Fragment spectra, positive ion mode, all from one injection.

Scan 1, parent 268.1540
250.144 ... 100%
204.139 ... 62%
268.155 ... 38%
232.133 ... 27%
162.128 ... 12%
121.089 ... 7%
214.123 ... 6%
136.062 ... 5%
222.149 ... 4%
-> Likely formula C14H21NO4 ([M+H]+, ion C14H22NO4+). RT = 532 s.
Annotated peaks: 162.128 C11H16N+ | 204.139 C13H18NO+ loss of CH2O2 + H2O | 214.123 C14H16NO+ loss of 3 H2O | 222.149 C13H20NO2+ loss of CH2O2 | 232.133 C14H18NO2+ loss of 2 H2O | 250.144 C14H20NO3+ loss of H2O | 268.155 C14H22NO4+ precursor

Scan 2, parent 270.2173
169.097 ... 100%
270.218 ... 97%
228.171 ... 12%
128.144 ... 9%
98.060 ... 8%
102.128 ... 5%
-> pramiracetam, C14H27N3O2, [M+H]+, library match (level 2). SMILES CC(C)N(CCNC(=O)CN1CCCC1=O)C(C)C Regioisomers cannot be ruled out by MS2. Compound class: Carboxylic acids and derivatives. RT = 318 s.
Annotated peaks: 98.060 C5H8NO+ (piece *CN1CCCC1=O) | 102.128 C6H16N+ (piece *N(C(C)C)C(C)C) | 128.144 C8H18N+ (piece *CCN(C(C)C)C(C)C) | 169.097 C8H13N2O2+ (piece *CCNC(=O)CN1CCCC1=O) | 228.171 C11H22N3O2+ loss of C3H6 | 270.218 C14H28N3O2+ precursor

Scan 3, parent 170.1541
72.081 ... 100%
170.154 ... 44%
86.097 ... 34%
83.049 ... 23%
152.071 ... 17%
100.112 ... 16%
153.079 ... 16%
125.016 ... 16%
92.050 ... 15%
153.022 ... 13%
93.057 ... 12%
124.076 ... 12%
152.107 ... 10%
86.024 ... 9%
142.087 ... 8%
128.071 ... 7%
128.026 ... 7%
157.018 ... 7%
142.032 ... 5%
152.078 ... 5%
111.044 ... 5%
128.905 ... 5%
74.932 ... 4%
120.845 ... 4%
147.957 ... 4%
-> Composition C10H20NO+; not identified further. RT = 606 s.
Ranked candidates for C10H19NO [M+H]+: CC=C(C)C(=O)NCC(C)CC (in silico), p=0.05 | 3-methyl-N-(3-methylbutyl)but-2-enamide, CC(C)=CC(=O)NCCC(C)C, p=0.04 | CCC(C)CNC(=O)C=C(C)C (in silico), p=0.04 | other, p=0.87
Annotated peaks: 72.081 C4H10N+ loss of C6H10O | 83.049 C5H7O+ loss of C5H13N | 86.097 C5H12N+ loss of C5H8O | 100.112 C6H14N+ loss of C4H6O | 170.154 C10H20NO+ precursor

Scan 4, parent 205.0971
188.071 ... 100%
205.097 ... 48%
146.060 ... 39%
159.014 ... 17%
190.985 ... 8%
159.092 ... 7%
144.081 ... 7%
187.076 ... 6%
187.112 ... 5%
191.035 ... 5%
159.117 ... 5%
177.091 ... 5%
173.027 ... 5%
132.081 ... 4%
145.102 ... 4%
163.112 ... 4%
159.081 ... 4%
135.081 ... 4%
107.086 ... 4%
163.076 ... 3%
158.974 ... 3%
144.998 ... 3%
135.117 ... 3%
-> Likely formula C11H12N2O2 ([M+H]+, ion C11H13N2O2+). RT = 598 s.
Ranked candidates for C11H12N2O2 [M+H]+: 2-(1H-indol-3-ylmethylamino)acetic acid, O=C(O)CNCc1c[nH]c2ccccc12, p=0.14 | Tryptophan, NC(Cc1c[nH]c2ccccc12)C(=O)O, p=0.10 | other, p=0.76
Annotated peaks: 132.081 C9H10N+ loss of C2H3NO2 | 144.081 C10H10N+ loss of CH3NO2 | 146.060 C9H8NO+ loss of C2H5NO | 159.092 C10H11N2+ loss of CH2O2 | 188.071 C11H10NO2+ loss of NH3 | 205.097 C11H13N2O2+ precursor

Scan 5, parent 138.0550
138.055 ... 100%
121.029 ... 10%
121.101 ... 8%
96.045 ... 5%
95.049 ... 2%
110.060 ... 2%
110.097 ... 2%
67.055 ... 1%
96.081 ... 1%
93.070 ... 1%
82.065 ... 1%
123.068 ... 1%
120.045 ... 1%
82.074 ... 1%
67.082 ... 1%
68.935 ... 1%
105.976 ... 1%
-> Composition C7H8NO2+; not identified further. RT = 325 s.
Annotated peaks: 67.055 C5H7+ loss of C2HNO2 | 82.065 C5H8N+ loss of C2O2 | 95.049 C6H7O+ loss of HNCO | 96.045 C5H6NO+ loss of C2H2O | 110.060 C6H8NO+ loss of CO | 120.045 C7H6NO+ loss of H2O | 121.029 C7H5O2+ loss of NH3 | 138.055 C7H8NO2+ precursor

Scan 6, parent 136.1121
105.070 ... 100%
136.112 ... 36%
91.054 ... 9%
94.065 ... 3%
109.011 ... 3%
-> Composition C9H14N+; not identified further. RT = 498 s.
Annotated peaks: 91.054 C7H7+ loss of C2H7N | 105.070 C8H9+ loss of CH5N | 136.112 C9H14N+ precursor

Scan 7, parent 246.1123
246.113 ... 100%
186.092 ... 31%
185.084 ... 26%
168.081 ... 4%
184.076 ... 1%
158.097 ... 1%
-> Composition C14H16NO3+; not identified further. RT = 301 s.
Annotated peaks: 168.081 C12H10N+ loss of C2H6O3 | 185.084 C12H11NO+• | 186.092 C12H12NO+ loss of C2H4O2 | 246.113 C14H16NO3+ precursor

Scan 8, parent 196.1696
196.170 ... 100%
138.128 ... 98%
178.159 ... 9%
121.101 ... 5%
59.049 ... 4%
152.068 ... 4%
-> Composition C12H22NO+; not identified further. RT = 503 s.
Annotated peaks: 121.101 C9H13+ loss of C3H9NO | 138.128 C9H16N+ loss of C3H6O | 178.159 C12H20N+ loss of H2O | 196.170 C12H22NO+ precursor

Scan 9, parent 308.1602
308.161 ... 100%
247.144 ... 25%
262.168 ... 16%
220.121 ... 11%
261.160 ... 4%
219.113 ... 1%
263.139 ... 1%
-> Formula only (level 4): C15H21N3O4, [M+H]+. RT = 593 s.
Annotated peaks: 219.113 C12H15N2O2+ loss of C3H7NO2 | 220.121 C12H16N2O2+• | 247.144 C14H19N2O2+ loss of CH3NO2 | 308.161 C15H22N3O4+ precursor

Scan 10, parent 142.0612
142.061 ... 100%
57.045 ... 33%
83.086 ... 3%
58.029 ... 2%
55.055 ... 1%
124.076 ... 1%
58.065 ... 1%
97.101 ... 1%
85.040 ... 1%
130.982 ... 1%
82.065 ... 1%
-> Likely formula C5H7N3O2 ([M+H]+, ion C5H8N3O2+). RT = 257 s.
Annotated peaks: 57.045 C2H5N2+ loss of C3H3NO2 | 58.029 C2H4NO+ loss of C3H4N2O | 142.061 C5H8N3O2+ precursor

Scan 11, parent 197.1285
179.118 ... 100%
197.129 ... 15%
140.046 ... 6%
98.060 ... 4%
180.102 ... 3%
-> Composition C10H17N2O2+; not identified further. RT = 590 s.
Annotated peaks: 179.118 C10H15N2O+ loss of H2O | 197.129 C10H17N2O2+ precursor

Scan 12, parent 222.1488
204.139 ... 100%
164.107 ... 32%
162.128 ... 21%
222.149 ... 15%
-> Composition C13H20NO2+; not identified further. RT = 488 s.
Annotated peaks: 162.128 C11H16N+ loss of C2H4O2 | 164.107 C10H14NO+ loss of C3H6O | 204.139 C13H18NO+ loss of H2O | 222.149 C13H20NO2+ precursor

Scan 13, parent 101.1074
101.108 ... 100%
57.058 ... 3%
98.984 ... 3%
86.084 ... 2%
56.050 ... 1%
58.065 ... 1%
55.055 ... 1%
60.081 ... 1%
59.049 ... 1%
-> Composition C5H13N2+; not identified further. RT = 126 s.
Annotated peaks: 55.055 C4H7+ loss of CH6N2 | 56.050 C3H6N+ loss of C2H7N | 58.065 C3H8N+ loss of C2H5N | 60.081 C3H10N+ loss of C2H3N | 101.108 C5H13N2+ precursor

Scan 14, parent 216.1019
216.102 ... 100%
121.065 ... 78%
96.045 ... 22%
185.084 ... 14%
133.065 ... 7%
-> Likely formula C13H13NO2 ([M+H]+, ion C13H14NO2+). RT = 463 s.
Annotated peaks: 96.045 C5H6NO+ | 121.065 C8H9O+ loss of C5H5NO | 133.065 C9H9O+ loss of C4H5NO | 185.084 C12H11NO+• | 216.102 C13H14NO2+ precursor

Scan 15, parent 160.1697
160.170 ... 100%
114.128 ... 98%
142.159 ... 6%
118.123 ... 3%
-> Composition C9H22NO+; not identified further. RT = 589 s.
Annotated peaks: 114.128 C7H16N+ loss of C2H6O | 142.159 C9H20N+ loss of H2O | 160.170 C9H22NO+ precursor

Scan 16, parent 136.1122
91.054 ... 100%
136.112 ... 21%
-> Composition C9H14N+; not identified further. Class: Benzene and substituted derivatives. RT = 318 s.
Annotated peaks: 91.054 C7H7+ loss of C2H7N | 136.112 C9H14N+ precursor

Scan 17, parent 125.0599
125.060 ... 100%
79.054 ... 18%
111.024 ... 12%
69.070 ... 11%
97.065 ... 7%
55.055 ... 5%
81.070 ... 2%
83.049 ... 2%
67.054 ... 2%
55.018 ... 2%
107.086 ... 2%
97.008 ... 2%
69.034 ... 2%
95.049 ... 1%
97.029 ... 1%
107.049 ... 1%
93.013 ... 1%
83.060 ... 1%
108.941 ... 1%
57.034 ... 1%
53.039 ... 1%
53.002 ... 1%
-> Composition C7H9O2+; not identified further. RT = 521 s.
Annotated peaks: 55.018 C3H3O+ loss of C4H6O | 55.055 C4H7+ loss of C3H2O2 | 67.054 C5H7+ loss of C2H2O2 | 69.034 C4H5O+ loss of C3H4O | 69.070 C5H9+ loss of C2O2 | 79.054 C6H7+ loss of CH2O2 | 81.070 C6H9+ loss of CO2 | 83.049 C5H7O+ loss of C2H2O | 95.049 C6H7O+ loss of CH2O | 97.029 C5H5O2+ loss of C2H4 | 97.065 C6H9O+ loss of CO | 107.049 C7H7O+ loss of H2O | 125.060 C7H9O2+ precursor

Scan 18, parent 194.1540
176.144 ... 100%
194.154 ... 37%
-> Likely formula C12H19NO ([M+H]+, ion C12H20NO+). RT = 554 s.
Ranked candidates for C12H19NO [M+H]+: Etafedrine, CCN(C)C(C)C(O)c1ccccc1, p=0.29 | 2-(methylamino)-1-(4-propan-2-ylphenyl)ethanol, CNCC(O)c1ccc(C(C)C)cc1, p=0.06 | 2-(butylamino)-1-phenylethanol, CCCCNCC(O)c1ccccc1, p=0.03 | other, p=0.62
Annotated peaks: 176.144 C12H18N+ loss of H2O | 194.154 C12H20NO+ precursor

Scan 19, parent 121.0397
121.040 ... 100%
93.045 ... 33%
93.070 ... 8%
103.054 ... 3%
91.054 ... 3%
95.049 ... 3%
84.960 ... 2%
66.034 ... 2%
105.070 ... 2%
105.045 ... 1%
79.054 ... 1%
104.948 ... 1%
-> Composition C6H5N2O+; not identified further. RT = 159 s.
Ranked candidates for C6H6N2O2 [M+H-H2O]+: Urocanic acid, O=C(O)C=Cc1cnc[nH]1, p=0.30 | other, p=0.70
Annotated peaks: 66.034 C4H4N+ loss of C2HNO | 93.045 C5H5N2+ loss of CO | 121.040 C6H5N2O+ precursor

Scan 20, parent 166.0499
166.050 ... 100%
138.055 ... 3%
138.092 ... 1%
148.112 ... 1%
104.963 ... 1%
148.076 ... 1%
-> Likely formula C8H7NO3 ([M+H]+, ion C8H8NO3+). RT = 312 s.
Ranked candidates for C8H7NO3 [M+H]+: 5-Pyridoxolactone, Cc1ncc2c(c1O)COC2=O, p=0.34 | 4-Pyridoxolactone, Cc1ncc2c(c1O)C(=O)OC2, p=0.12 | 3-methyl-2H-1,3-benzoxazole-4,7-dione, CN1COC2=C1C(=O)C=CC2=O, p=0.12 | other, p=0.42
Annotated peaks: 138.055 C7H8NO2+ loss of CO | 166.050 C8H8NO3+ precursor

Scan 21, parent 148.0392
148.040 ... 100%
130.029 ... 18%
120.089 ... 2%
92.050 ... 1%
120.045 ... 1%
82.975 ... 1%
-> Composition C8H6NO2+; not identified further. RT = 431 s.
Annotated peaks: 92.050 C6H6N+ loss of C2O2 | 120.045 C7H6NO+ loss of CO | 148.040 C8H6NO2+ precursor

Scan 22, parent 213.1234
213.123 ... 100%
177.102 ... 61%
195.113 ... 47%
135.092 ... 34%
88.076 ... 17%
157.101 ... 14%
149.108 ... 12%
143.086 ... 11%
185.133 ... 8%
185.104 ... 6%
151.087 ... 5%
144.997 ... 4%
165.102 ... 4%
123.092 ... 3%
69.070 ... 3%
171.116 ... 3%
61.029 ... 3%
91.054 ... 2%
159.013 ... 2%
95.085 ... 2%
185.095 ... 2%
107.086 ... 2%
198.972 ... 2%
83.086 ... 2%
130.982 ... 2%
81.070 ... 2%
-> Likely formula C10H16N2O3 ([M+H]+, ion C10H17N2O3+). Class: Diazines. RT = 548 s.
Ranked candidates for C10H16N2O3 [M+H]+: Cc1cnc(C)c(CC(O)C(O)CO)n1 (in silico), p=0.08 | 4-(5,6-dimethylpyrazin-2-yl)butane-1,2,3-triol, Cc1ncc(CC(O)C(O)CO)nc1C, p=0.07 | Cc1cnc(CC(O)C(O)CO)c(C)n1 (in silico), p=0.04 | other, p=0.81
Annotated peaks: 61.029 C2H5O2+ | 69.070 C5H9+ | 88.076 C4H10NO+ | 123.092 C7H11N2+ loss of C3H6O3 | 135.092 C8H11N2+ loss of C2H6O3 | 149.108 C9H13N2+ loss of CH2O2 + H2O | 151.087 C8H11N2O+ loss of C2H6O2 | 165.102 C9H13N2O+ loss of CH4O2 | 177.102 C10H13N2O+ loss of 2 H2O | 195.113 C10H15N2O2+ loss of H2O | 213.123 C10H17N2O3+ precursor

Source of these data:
Acquired on: Q Exactive HF
Material: river surface water
Method: LC-HRMS Q Exactive HF, positive mode
Setting: river, Luxembourg monitoring
Extract: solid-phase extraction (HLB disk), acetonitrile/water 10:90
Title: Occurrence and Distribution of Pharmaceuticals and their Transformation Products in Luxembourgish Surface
